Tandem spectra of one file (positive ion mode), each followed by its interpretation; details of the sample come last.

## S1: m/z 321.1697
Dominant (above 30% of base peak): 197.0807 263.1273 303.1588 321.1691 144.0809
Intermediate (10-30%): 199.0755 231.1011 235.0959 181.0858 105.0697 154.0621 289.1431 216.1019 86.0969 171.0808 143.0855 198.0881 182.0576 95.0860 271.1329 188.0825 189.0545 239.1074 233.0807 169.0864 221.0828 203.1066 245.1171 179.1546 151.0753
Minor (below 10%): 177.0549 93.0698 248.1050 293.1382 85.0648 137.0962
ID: C18H25O5+ fits the precursor and fragments; [M+H]+ of C18H24O5. Structure not assigned. Observed at 10.8 min.
Peak formulas, by exact mass: 85.0648 C5H9O+; 93.0698 C7H9+; 95.0860 C7H11+; 105.0697 C8H9+; 137.0962 C9H13O+; 143.0855 C11H11+; 151.0753 C9H11O2+; 154.0621 C8H10O3+•; 169.0864 C9H13O3+; 171.0808 C12H11O+; 177.0549 C10H9O3+; 181.0858 C10H13O3+; 182.0576 C9H10O4+•; 188.0825 C12H12O2+•; 189.0545 C11H9O3+; 197.0807 C10H13O4+; 198.0881 C10H14O4+•; 203.1066 C13H15O2+; 231.1011 C14H15O3+ (loss of C4H10O2); 233.0807 C13H13O4+ (loss of C5H12O); 235.0959 C13H15O4+ (loss of C5H10O); 239.1074 C16H15O2+ (loss of C2H10O3); 245.1171 C15H17O3+ (loss of C3H8O2); 263.1273 C15H19O4+ (loss of C3H6O); 271.1329 C17H19O3+ (loss of CH6O2); 289.1431 C17H21O4+ (loss of CH4O); 293.1382 C16H21O5+ (loss of C2H4); 303.1588 C18H23O4+ (loss of H2O); 321.1691 C18H25O5+ precursor

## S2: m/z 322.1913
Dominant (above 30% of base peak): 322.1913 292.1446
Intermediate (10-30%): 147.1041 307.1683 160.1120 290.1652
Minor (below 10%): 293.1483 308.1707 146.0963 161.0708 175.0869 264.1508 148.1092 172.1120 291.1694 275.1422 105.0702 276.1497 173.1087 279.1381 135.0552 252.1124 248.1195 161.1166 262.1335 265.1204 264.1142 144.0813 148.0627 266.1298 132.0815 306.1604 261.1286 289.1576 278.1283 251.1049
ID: Cycloprodigiosin, C20H23N3O, [M+H]+, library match (level 2). SMILES COC1=CC(c2ccc[nH]2)=NC1=Cc1[nH]c(C)c2c1C(C)CCC2. Class: Organoheterocyclic compounds / Pyrroles. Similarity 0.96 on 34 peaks. Observed at 11.1 min.
Peak formulas, by exact mass: 132.0815 C9H10N+; 135.0552 C7H7N2O+; 144.0813 C10H10N+; 146.0963 C10H12N+; 147.1041 C10H13N+•; 160.1120 C11H14N+; 161.0708 C9H9N2O+; 172.1120 C12H14N+; 175.0869 C10H11N2O+ from *C=C1N=C(c2ccc[nH]2)C=C1OC; 252.1124 C15H14N3O+ (loss of C5H10); 262.1335 C17H16N3+ (loss of C3H8O); 264.1508 C19H20O+•; 276.1497 C18H18N3+ (loss of C2H6O); 278.1283 C17H16N3O+ (loss of C3H8); 290.1652 C19H20N3+ (loss of CH4O); 292.1446 C18H18N3O+ (loss of C2H6); 306.1604 C19H20N3O+ (loss of CH4); 307.1683 C19H21N3O+•; 322.1913 C20H24N3O+ precursor

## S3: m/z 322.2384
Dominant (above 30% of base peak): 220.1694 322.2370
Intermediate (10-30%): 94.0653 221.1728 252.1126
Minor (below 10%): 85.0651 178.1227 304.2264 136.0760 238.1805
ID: The ion is C19H32NO3+. Observed at 12.7 min.
Peak formulas, by exact mass: 85.0651 C5H9O+; 94.0653 C6H8N+; 136.0760 C8H10NO+; 178.1227 C11H16NO+; 220.1694 C14H22NO+; 304.2264 C19H30NO2+ (loss of H2O); 322.2370 C19H32NO3+ precursor

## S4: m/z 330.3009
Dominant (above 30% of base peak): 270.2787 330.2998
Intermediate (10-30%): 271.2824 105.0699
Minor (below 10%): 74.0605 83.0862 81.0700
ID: The ion is C19H40NO3+. Observed at 12.2 min.
Peak formulas, by exact mass: 74.0605 C3H8NO+; 83.0862 C6H11+; 105.0699 C8H9+; 270.2787 C17H36NO+ (loss of C2H4O2); 330.2998 C19H40NO3+ precursor

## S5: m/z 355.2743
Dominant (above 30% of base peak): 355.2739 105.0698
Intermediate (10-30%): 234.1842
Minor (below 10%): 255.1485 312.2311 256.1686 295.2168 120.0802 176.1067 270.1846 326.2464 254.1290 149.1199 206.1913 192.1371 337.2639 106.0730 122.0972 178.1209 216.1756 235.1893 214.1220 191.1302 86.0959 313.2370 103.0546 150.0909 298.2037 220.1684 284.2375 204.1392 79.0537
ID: C23H35N2O+; most likely C23H34N2O as [M+H]+. No structure assigned. Observed at 10.6 min.
Peak formulas, by exact mass: 86.0959 C5H12N+; 103.0546 C8H7+; 105.0698 C8H9+; 120.0802 C8H10N+; 122.0972 C8H12N+; 150.0909 C9H12NO+; 176.1067 C11H14NO+; 192.1371 C12H18NO+; 214.1220 C14H16NO+; 220.1684 C14H22NO+; 234.1842 C15H24NO+; 255.1485 C16H19N2O+; 256.1686 C17H22NO+ (loss of C6H13N); 270.1846 C18H24NO+ (loss of C5H11N); 284.2375 C20H30N+ (loss of C3H5NO); 295.2168 C20H27N2+ (loss of C3H8O); 312.2311 C21H30NO+ (loss of C2H5N); 326.2464 C22H32NO+ (loss of CH3N); 337.2639 C23H33N2+ (loss of H2O); 355.2739 C23H35N2O+ precursor

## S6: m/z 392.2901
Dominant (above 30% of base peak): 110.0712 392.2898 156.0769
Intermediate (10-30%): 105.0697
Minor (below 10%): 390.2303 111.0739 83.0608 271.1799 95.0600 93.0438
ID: C22H38N3O3+; most likely C22H37N3O3 as [M+H]+. No structure assigned. Likely class: Carboxylic acids and derivatives. Observed at 11.5 min.
Peak formulas, by exact mass: 83.0608 C4H7N2+; 95.0600 C5H7N2+; 105.0697 C8H9+; 110.0712 C5H8N3+; 156.0769 C6H10N3O2+; 392.2898 C22H38N3O3+ precursor

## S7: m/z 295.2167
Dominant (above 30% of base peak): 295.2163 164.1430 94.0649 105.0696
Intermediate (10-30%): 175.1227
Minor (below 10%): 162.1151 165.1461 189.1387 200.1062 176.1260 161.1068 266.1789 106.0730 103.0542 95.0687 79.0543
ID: The ion is C20H27N2+. Observed at 10.7 min.
Peak formulas, by exact mass: 94.0649 C6H8N+; 103.0542 C8H7+; 105.0696 C8H9+; 161.1068 C10H13N2+; 162.1151 C10H14N2+•; 164.1430 C11H18N+; 175.1227 C11H15N2+; 189.1387 C12H17N2+; 295.2163 C20H27N2+ precursor

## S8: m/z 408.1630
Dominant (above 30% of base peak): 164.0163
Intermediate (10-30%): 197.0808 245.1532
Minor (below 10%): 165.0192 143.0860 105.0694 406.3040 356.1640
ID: Unassigned. Observed at 10.7 min.

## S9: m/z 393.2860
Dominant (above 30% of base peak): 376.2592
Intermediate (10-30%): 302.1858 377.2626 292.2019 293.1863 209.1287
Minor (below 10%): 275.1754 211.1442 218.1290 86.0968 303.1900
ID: The ion is C21H37N4O3+. Observed at 10.5 min.
Peak formulas, by exact mass: 209.1287 C11H17N2O2+; 211.1442 C11H19N2O2+; 275.1754 C16H23N2O2+; 292.2019 C16H26N3O2+; 293.1863 C16H25N2O3+; 376.2592 C21H34N3O3+ (loss of NH3)

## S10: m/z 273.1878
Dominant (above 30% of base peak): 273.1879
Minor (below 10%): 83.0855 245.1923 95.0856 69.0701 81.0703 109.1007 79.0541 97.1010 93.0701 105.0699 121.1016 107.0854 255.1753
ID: Best ion formula, uncertain: C15H29O2S+. Another ion of the same compound would help confirm this. Observed at 10.3 min.
Peak formulas, by exact mass: 69.0701 C5H9+; 79.0541 C6H7+; 81.0703 C6H9+; 83.0855 C6H11+; 93.0701 C7H9+; 95.0856 C7H11+; 97.1010 C7H13+; 105.0699 C8H9+; 107.0854 C8H11+; 109.1007 C8H13+; 121.1016 C9H13+; 245.1923 C14H29OS+ (loss of CO); 273.1879 C15H29O2S+ precursor

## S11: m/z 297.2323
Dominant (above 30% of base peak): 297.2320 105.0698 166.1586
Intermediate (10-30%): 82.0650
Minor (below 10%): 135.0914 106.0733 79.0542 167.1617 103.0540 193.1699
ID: The ion is C20H29N2+. Observed at 11.5 min.
Peak formulas, by exact mass: 79.0542 C6H7+; 82.0650 C5H8N+; 103.0540 C8H7+; 105.0698 C8H9+; 135.0914 C8H11N2+; 166.1586 C11H20N+; 297.2320 C20H29N2+ precursor

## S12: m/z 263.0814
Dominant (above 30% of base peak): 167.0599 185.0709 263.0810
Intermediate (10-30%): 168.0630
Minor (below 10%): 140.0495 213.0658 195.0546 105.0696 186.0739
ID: The ion is C16H11N2O2+. Observed at 11.2 min.
Peak formulas, by exact mass: 140.0495 C10H6N+; 167.0599 C11H7N2+ (loss of C5H4O2); 195.0546 C12H7N2O+ (loss of C4H4O); 213.0658 C12H9N2O2+ (loss of C4H2); 263.0810 C16H11N2O2+ precursor

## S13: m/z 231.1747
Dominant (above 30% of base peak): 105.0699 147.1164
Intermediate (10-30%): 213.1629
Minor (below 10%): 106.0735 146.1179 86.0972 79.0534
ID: Best ion formula, uncertain: C16H23O+. Observed at 13.0 min.
Peak formulas, by exact mass: 79.0534 C6H7+; 105.0699 C8H9+; 147.1164 C11H15+ (loss of C5H8O); 213.1629 C16H21+ (loss of H2O)

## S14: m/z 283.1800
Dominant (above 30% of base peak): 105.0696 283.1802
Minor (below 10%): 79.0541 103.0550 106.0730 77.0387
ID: The ion is C18H23N2O+. Observed at 14.1 min.
Peak formulas, by exact mass: 79.0541 C6H7+; 103.0550 C8H7+; 105.0696 C8H9+; 283.1802 C18H23N2O+ precursor

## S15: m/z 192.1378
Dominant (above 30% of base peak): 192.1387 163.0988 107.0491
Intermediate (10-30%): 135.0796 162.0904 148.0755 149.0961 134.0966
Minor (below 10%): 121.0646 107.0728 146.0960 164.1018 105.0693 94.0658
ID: C12H18NO+; most likely C12H17NO as [M+H]+. No structure assigned. Observed at 10.3 min.
Peak formulas, by exact mass: 94.0658 C6H8N+ (loss of C6H10O); 105.0693 C8H9+ (loss of C4H9NO); 107.0491 C7H7O+ (loss of C5H11N); 107.0728 C7H9N+•; 121.0646 C8H9O+ (loss of C4H9N); 134.0966 C9H12N+ (loss of C3H6O); 135.0796 C9H11O+ (loss of C3H7N); 146.0960 C10H12N+ (loss of C2H6O); 148.0755 C9H10NO+ (loss of C3H8); 149.0961 C10H13O+ (loss of C2H5N); 162.0904 C10H12NO+ (loss of C2H6); 163.0988 C10H13NO+•; 192.1387 C12H18NO+ precursor
Candidates for C12H17NO [M+H]+, with the chance of each: 4-(diethylamino)-2-methylbenzaldehyde, CCN(CC)c1ccc(C=O)c(C)c1: 17%; none of these: 83%

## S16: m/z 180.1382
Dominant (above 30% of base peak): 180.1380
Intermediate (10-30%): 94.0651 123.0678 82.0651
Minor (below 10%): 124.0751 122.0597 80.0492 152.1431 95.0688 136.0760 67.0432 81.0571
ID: The ion is C11H18NO+. Observed at 11.0 min.
Peak formulas, by exact mass: 80.0492 C5H6N+; 82.0651 C5H8N+ (loss of C6H10O); 94.0651 C6H8N+ (loss of C5H10O); 122.0597 C7H8NO+ (loss of C4H10); 123.0678 C7H9NO+•; 124.0751 C7H10NO+ (loss of C4H8); 136.0760 C8H10NO+ (loss of C3H8); 152.1431 C10H18N+ (loss of CO); 180.1380 C11H18NO+ precursor

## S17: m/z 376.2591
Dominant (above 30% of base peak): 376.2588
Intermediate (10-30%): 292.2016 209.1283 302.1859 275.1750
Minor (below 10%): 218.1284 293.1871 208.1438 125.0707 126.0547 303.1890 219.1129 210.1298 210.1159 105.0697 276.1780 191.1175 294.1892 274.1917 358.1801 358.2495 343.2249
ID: The ion is C21H34N3O3+. Likely class: Benzene and substituted derivatives. Observed at 10.4 min.
Peak formulas, by exact mass: 105.0697 C8H9+; 125.0707 C6H9N2O+; 126.0547 C6H8NO2+; 191.1175 C11H15N2O+; 208.1438 C11H18N3O+; 209.1283 C11H17N2O2+; 218.1284 C12H16N3O+; 219.1129 C12H15N2O2+; 274.1917 C16H24N3O+; 275.1750 C16H23N2O2+; 292.2016 C16H26N3O2+ (loss of C5H8O); 293.1871 C19H23N3+•; 302.1859 C17H24N3O2+ (loss of C4H10O); 376.2588 C21H34N3O3+ precursor

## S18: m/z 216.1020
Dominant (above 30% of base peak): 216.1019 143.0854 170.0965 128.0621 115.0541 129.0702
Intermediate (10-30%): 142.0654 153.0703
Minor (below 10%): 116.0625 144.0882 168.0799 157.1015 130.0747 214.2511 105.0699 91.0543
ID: C13H14NO2+; most likely C13H13NO2 as [M+H]+. No structure assigned. Observed at 10.9 min.
Peak formulas, by exact mass: 91.0543 C7H7+; 105.0699 C8H9+; 115.0541 C9H7+; 116.0625 C9H8+•; 128.0621 C10H8+•; 129.0702 C10H9+ (loss of C3H5NO2); 142.0654 C10H8N+ (loss of C3H6O2); 143.0854 C11H11+ (loss of C2H3NO2); 153.0703 C12H9+ (loss of CH5NO2); 157.1015 C12H13+ (loss of CHNO2); 168.0799 C12H10N+ (loss of CH4O2); 170.0965 C12H12N+ (loss of CH2O2); 216.1019 C13H14NO2+ precursor

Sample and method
Species: Pseudoalteromonas
MS platform: impact II
Preparation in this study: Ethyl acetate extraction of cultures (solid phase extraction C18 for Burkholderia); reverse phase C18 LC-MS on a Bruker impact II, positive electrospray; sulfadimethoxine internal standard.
Run details: material: bacterial culture from coral isolate; extract: fresh (wet) material
